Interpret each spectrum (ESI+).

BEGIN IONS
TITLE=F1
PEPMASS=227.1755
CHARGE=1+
86.097 999 C5H12N+
227.176 251 precursor
182.154 238 C11H20NO+ (loss of CH3NO)
114.092 161 C6H12NO+
154.159 80 C10H20N+ (loss of C2H3NO2)
72.045 55 C3H6NO+
199.181 45 C11H23N2O+ (loss of CO)
98.097 31
71.086 14
86.061 10
END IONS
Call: Composition C12H23N2O2+; not identified further. Likely class: Carboxylic acids and derivatives. Elutes at 140 s.

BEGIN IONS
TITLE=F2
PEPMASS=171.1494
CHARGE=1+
89.071 999 C3H9N2O+ (loss of C6H10)
171.149 942 precursor
72.045 849 C3H6NO+ (loss of C6H13N)
86.097 441 C5H12N+ (loss of C4H7NO)
83.086 268 C6H11+ (loss of C3H8N2O)
126.091 219 C7H12NO+ (loss of C2H7N)
72.081 191 C4H10N+ (loss of C5H9NO)
69.071 174 C5H9+
98.097 174 C6H12N+ (loss of C3H7NO)
114.092 151 C6H12NO+ (loss of C3H7N)
55.055 136 C4H7+
97.065 123 C6H9O+ (loss of C3H10N2)
116.050 96
144.045 78
END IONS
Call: Likely formula C9H18N2O ([M+H]+, ion C9H19N2O+). Elutes at 145 s.
Chance of each structure for C9H18N2O [M+H]+: 23% 3-Cyclohexyl-1,1-dimethylurea, CN(C)C(=O)NC1CCCCC1; 77% none of these

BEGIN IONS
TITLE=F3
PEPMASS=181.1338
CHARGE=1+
181.134 999 precursor
153.139 538 C9H17N2+ (loss of CO)
152.095 204 C8H12N2O+•
97.076 115 C5H9N2+ (loss of C5H8O)
96.081 51 C6H10N+ (loss of C4H7NO)
125.071 44 C6H9N2O+ (loss of C4H8)
70.066 41 C4H8N+
111.092 39 C6H11N2+ (loss of C4H6O)
68.050 34 C4H6N+
153.102 34 C8H13N2O+ (loss of C2H4)
86.061 30 C4H8NO+ (loss of C6H9N)
85.076 30 C4H9N2+ (loss of C6H8O)
166.110 28
114.055 21
END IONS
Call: Composition C10H17N2O+; not identified further. Likely class: Carboxylic acids and derivatives. Elutes at 145 s.

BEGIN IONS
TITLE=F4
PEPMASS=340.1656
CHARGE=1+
340.165 999 precursor
177.102 663 C10H13N2O+
70.066 160 C4H8N+
149.107 147 C9H13N2+
243.113 137 C14H15N2O2+ (loss of C5H7NO)
233.116 130 C12H15N3O2+•
138.079 69 C7H10N2O+•
234.124 61 C12H16N3O2+
253.116 59
137.071 49 C7H9N2O+
312.170 33
199.087 31 C12H11N2O+
178.110 30
107.050 29 C7H7O+
END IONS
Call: Composition C19H22N3O3+; not identified further. Likely class: Carboxylic acids and derivatives. Elutes at 145 s.

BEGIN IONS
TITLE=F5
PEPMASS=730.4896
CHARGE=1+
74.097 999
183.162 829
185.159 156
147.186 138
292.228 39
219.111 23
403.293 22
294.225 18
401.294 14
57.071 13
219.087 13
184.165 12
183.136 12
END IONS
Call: Unknown. Elutes at 145 s.

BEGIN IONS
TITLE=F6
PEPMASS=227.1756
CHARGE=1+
86.097 999 C5H12N+
227.176 266 precursor
154.159 226 C10H20N+ (loss of C2H3NO2)
182.154 151 C11H20NO+ (loss of CH3NO)
199.181 132 C11H23N2O+ (loss of CO)
114.092 125 C6H12NO+
69.071 43 C5H9+
98.097 31
72.045 29
71.086 13
END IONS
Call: Composition C12H23N2O2+; not identified further. Elutes at 146 s.

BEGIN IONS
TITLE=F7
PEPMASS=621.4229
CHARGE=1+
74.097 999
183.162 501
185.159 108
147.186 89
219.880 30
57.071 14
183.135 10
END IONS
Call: No confident match or formula. Elutes at 146 s.

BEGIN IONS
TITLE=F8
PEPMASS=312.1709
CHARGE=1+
312.171 999 precursor
284.176 167 C17H22N3O+ (loss of CO)
213.139 154 C14H17N2+ (loss of C4H5NO2)
239.155 148 C16H19N2+ (loss of C2H3NO2)
267.148 122
241.134 119 C15H17N2O+ (loss of C3H5NO)
137.107 95 C8H13N2+
170.096 83 C12H12N+
70.066 56 C4H8N+
213.103 53 C13H13N2O+ (loss of C5H9NO)
221.116 49 C11H15N3O2+•
229.133 34 C14H17N2O+ (loss of C4H5NO)
74.097 31 C4H12N+
153.065 28 C7H9N2O2+
END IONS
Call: Composition C18H22N3O2+; not identified further. Elutes at 146 s.

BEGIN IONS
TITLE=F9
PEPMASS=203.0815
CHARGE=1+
203.082 999 precursor
110.060 154 C6H8NO+ (loss of C5H3NO)
185.108 138
175.087 120 C10H11N2O+ (loss of CO)
130.065 50 C9H8N+ (loss of C2H3NO2)
111.055 27 C5H7N2O+ (loss of C6H4O)
185.070 26 C11H9N2O+ (loss of H2O)
148.076 25 C9H10NO+ (loss of C2HNO)
94.029 24 C5H4NO+
94.042 23 C6H6O+•
111.044 23 C6H7O2+ (loss of C5H4N2)
82.066 23 C5H8N+
110.048 21 C5H6N2O+•
161.071 17 C9H9N2O+ (loss of C2H2O)
END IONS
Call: Composition C11H11N2O2+; not identified further. Possibly formed in the source. Elutes at 146 s.

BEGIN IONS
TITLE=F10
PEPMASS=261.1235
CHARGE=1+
136.076 999 C8H10NO+ tyrosine immonium
70.066 882 C4H8N+ pyrrolinium (proline/pyrrolidine immonium)
261.125 421 precursor
107.050 293 C7H7O+ hydroxybenzyl
98.060 265 C5H8NO+
155.082 173 C7H11N2O2+ (piece *C1N=C(O)C2CCCN2C1=O)
120.081 139
154.074 86
233.129 64 C13H17N2O2+ (loss of CO)
215.118 53
113.071 50 C5H9N2O+
147.044 47 C9H7O2+
187.123 34
119.050 32 C8H7O+
END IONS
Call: Neutral formula C14H16N2O3 ([M+H]+); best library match cyclo(tyrosyl-prolyl), SMILES C1CC2C(O)=NC(Cc3ccc(O)cc3)C(=O)N2C1. Regioisomers cannot be ruled out by MS2. Elutes at 146 s.

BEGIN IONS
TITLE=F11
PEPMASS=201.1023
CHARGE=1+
201.102 999 precursor
156.081 181 C11H10N+ (loss of CH3NO)
141.066 176
183.092 139 C12H11N2+ (loss of H2O)
184.075 51 C12H10NO+ (loss of NH3)
86.097 50
173.108 35 C11H13N2+ (loss of CO)
123.055 27 C6H7N2O+ (loss of C6H6)
155.975 19
146.060 16 C9H8NO+ (loss of C3H5N)
60.045 15 C2H6NO+
156.102 13
91.055 13 C7H7+
145.076 12 C9H9N2+ (loss of C3H4O)
END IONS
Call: Composition C12H13N2O+; not identified further. Elutes at 147 s.

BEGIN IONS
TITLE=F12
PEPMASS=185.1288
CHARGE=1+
86.097 999 C5H12N+ (loss of C4H5NO2)
74.097 876 C4H12N+
185.128 811 precursor
72.081 733 C4H10N+
140.107 393 C8H14NO+ (loss of CH3NO)
112.112 255 C7H14N+ (loss of C2H3NO2)
114.092 248 C6H12NO+ (loss of C3H5NO)
157.134 171 C8H17N2O+ (loss of CO)
72.045 111 C3H6NO+
143.082 108 C6H11N2O2+ (loss of C3H6)
70.066 89 C4H8N+
55.055 79 C4H7+
69.070 77 C5H9+
57.070 67 C4H9+
END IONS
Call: Composition C9H17N2O2+; not identified further. Elutes at 148 s.
Chance of each structure for C9H16N2O2 [M+H]+: 16% 3-methyl-6-(2-methylpropyl)piperazine-2,5-dione, CC(C)CC1NC(=O)C(C)NC1=O; 8% 3-[(2S)-Butan-2-yl]-6-methylpiperazine-2,5-dione, CCC(C)C1NC(=O)C(C)NC1=O; 76% none of these

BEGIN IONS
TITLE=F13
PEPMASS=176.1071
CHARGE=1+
176.107 999 precursor
105.034 452 C7H5O+ (loss of C4H9N)
130.065 286 C9H8N+ (loss of C2H6O)
158.060 196
117.070 177 C9H9+ (loss of C2H5NO)
131.049 154 C9H7O+ (loss of C2H7N)
91.055 75 C7H7+ (loss of C4H7NO)
98.061 67 C5H8NO+ (loss of C6H6)
118.065 54 C8H8N+ (loss of C3H6O)
134.060 50 C8H8NO+ (loss of C3H6)
148.076 30 C9H10NO+ (loss of C2H4)
55.055 29 C4H7+
84.045 29 C4H6NO+ (loss of C7H8)
103.055 24 C8H7+ (loss of C3H7NO)
END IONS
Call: Composition C11H14NO+; not identified further. Elutes at 148 s.

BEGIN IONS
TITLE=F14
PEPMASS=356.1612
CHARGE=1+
338.151 999 C19H20N3O3+ (loss of H2O)
135.092 425 C8H11N2+
165.102 358 C9H13N2O+
74.097 289 C4H12N+
177.103 265 C10H13N2O+
256.108 226 C14H14N3O2+
193.097 219 C10H13N2O2+
262.118 208 C13H16N3O3+ (loss of C6H6O)
70.066 190 C4H8N+
107.049 167 C7H7O+
197.108 147 C13H13N2+
121.040 146 C6H5N2O+
83.049 145 C5H7O+
120.081 138 C8H10N+
END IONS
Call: Best ion formula, uncertain: C19H22N3O4+. This ion alone may not settle the call. Elutes at 150 s.

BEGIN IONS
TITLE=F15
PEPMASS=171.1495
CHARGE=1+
89.071 999 C3H9N2O+ (loss of C6H10)
72.045 903 C3H6NO+ (loss of C6H13N)
171.149 882 precursor
86.097 420 C5H12N+ (loss of C4H7NO)
83.086 267 C6H11+ (loss of C3H8N2O)
126.091 260 C7H12NO+ (loss of C2H7N)
98.097 241 C6H12N+ (loss of C3H7NO)
72.081 194 C4H10N+ (loss of C5H9NO)
69.071 168 C5H9+
55.055 136 C4H7+
114.092 131 C6H12NO+ (loss of C3H7N)
143.117 105 C7H15N2O+ (loss of C2H4)
97.065 101 C6H9O+ (loss of C3H10N2)
75.056 56 C2H7N2O+ (loss of C7H12)
END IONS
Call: Likely formula C9H18N2O ([M+H]+, ion C9H19N2O+). Elutes at 150 s.
Chance of each structure for C9H18N2O [M+H]+: 23% 3-Cyclohexyl-1,1-dimethylurea, CN(C)C(=O)NC1CCCCC1; 77% none of these

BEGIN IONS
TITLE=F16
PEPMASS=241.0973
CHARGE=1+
241.097 999 precursor
123.056 759 C6H7N2O+
213.102 485 C13H13N2O+ (loss of CO)
97.053 53
91.055 53 C7H7+
103.055 46 C8H7+
68.050 45 C4H6N+
170.096 45 C12H12N+ (loss of C2HNO2)
69.058 42
114.055 35 C5H8NO2+
197.108 28
223.087 25
185.107 25
118.066 23
END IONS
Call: Composition C14H13N2O2+; not identified further. Elutes at 150 s.

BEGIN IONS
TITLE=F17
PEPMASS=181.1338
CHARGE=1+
181.134 999 precursor
153.139 522 C9H17N2+ (loss of CO)
152.094 237 C8H12N2O+•
97.077 98 C5H9N2+ (loss of C5H8O)
96.081 45 C6H10N+ (loss of C4H7NO)
163.123 44 C10H15N2+ (loss of H2O)
125.071 43 C6H9N2O+ (loss of C4H8)
153.102 41 C8H13N2O+ (loss of C2H4)
70.066 39 C4H8N+
68.050 31 C4H6N+
85.077 26 C4H9N2+ (loss of C6H8O)
111.092 24 C6H11N2+ (loss of C4H6O)
86.061 22 C4H8NO+ (loss of C6H9N)
166.110 21
END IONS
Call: Composition C10H17N2O+; not identified further. Elutes at 151 s.

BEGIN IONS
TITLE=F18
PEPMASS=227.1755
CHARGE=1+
86.097 999 C5H12N+
227.175 295 precursor
182.154 230 C11H20NO+ (loss of CH3NO)
114.092 161 C6H12NO+
154.159 140 C10H20N+ (loss of C2H3NO2)
199.181 86 C11H23N2O+ (loss of CO)
72.045 53 C3H6NO+
98.097 31
71.086 19
149.071 13
END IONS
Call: Composition C12H23N2O2+; not identified further. Elutes at 151 s.

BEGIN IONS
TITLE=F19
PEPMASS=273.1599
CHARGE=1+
255.149 999 C16H19N2O+ (loss of H2O)
273.160 863 precursor
199.123 393 C13H15N2+ (loss of C3H6O2)
237.139 331 C16H17N2+ (loss of 2 H2O)
177.102 119 C10H13N2O+ (loss of C6H8O)
159.092 104 C10H11N2+
227.118 97 C14H15N2O+ (loss of C2H6O)
211.123 97 C14H15N2+ (loss of C2H6O2)
182.105 86
198.115 72
149.107 63 C9H13N2+
164.094 55
91.055 46 C7H7+
225.139 38
END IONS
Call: Likely formula C16H20N2O2 ([M+H]+, ion C16H21N2O2+). Elutes at 152 s.

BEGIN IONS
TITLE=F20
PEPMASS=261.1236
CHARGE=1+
136.076 999 C8H10NO+ tyrosine immonium
70.066 882 C4H8N+ pyrrolinium (proline/pyrrolidine immonium)
261.124 406 precursor
120.081 391
107.050 320 C7H7O+ hydroxybenzyl
98.061 270 C5H8NO+
155.082 162 C7H11N2O2+ (piece *C1N=C(O)C2CCCN2C1=O)
86.097 118
154.074 75
233.128 65 C13H17N2O2+ (loss of CO)
215.118 50
147.044 49 C9H7O2+
113.071 48 C5H9N2O+
86.061 47
END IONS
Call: cyclo(tyrosyl-prolyl), C14H16N2O3, [M+H]+, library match (level 2). SMILES O=C1C(Cc2ccc(O)cc2)N=C(O)C2CCCN12 Isomers are not excluded. Elutes at 152 s.

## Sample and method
Sample origin: Bacillus subtilis
Sample metadata: treatment: asulam
Data set: ChemProp2-Xenobiotic Metabolism
Repository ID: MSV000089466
